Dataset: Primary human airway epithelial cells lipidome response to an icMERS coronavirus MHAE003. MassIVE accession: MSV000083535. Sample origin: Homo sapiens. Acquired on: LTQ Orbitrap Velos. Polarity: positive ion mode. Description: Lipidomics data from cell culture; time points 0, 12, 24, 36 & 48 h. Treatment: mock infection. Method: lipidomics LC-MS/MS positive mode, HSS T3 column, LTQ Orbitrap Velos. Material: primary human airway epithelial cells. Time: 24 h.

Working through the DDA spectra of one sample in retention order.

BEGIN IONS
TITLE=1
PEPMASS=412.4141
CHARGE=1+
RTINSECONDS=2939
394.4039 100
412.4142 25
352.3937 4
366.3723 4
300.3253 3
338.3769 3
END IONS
Likely formula C26H53NO2 ([M+H]+, ion C26H54NO2+). Estimated probability 0.95.
Annotated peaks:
- 394.4039 = C26H52NO+ (loss of H2O)
- 412.4142 = C26H54NO2+ precursor

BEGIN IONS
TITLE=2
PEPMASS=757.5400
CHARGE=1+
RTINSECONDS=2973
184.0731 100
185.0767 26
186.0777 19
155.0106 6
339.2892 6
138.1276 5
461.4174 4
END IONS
Not annotated.

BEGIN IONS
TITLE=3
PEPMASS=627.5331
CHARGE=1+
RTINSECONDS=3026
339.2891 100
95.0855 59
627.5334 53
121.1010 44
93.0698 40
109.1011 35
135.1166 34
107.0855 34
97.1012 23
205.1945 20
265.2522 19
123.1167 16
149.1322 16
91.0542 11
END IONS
Likely formula C41H72O5 ([M+H-H2O]+, ion C41H71O4+). Likely class: Glycerolipids. Estimated probability 0.95.
Annotated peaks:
- 91.0542 = C7H7+
- 93.0698 = C7H9+
- 95.0855 = C7H11+
- 97.1012 = C7H13+
- 107.0855 = C8H11+
- 109.1011 = C8H13+
- 121.1010 = C9H13+
- 123.1167 = C9H15+
- 135.1166 = C10H15+
- 149.1322 = C11H17+
- 205.1945 = C15H25+
- 265.2522 = C18H33O+
- 339.2891 = C21H39O3+
- 627.5334 = C41H71O4+ precursor

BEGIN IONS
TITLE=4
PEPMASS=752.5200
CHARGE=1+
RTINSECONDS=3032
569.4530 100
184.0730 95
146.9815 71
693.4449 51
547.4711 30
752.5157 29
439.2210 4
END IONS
Composition C40H76NNaO8P+; not identified further. Estimated probability 0.99.
Annotated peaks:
- 146.9815 = C2H5NaO4P+
- 439.2210 = C21H37NaO6P+
- 693.4449 = C37H67NaO8P+ (loss of C3H9N)
- 752.5157 = C40H76NNaO8P+ precursor

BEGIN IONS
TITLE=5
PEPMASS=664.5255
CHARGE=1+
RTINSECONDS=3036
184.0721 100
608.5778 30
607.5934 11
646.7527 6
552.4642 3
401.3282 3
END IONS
ether phosphatidylcholine; PC O-28:0; C36H74NO7P; [M+H]+.
Annotated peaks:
- 184.0721 = C5H15NO4P+
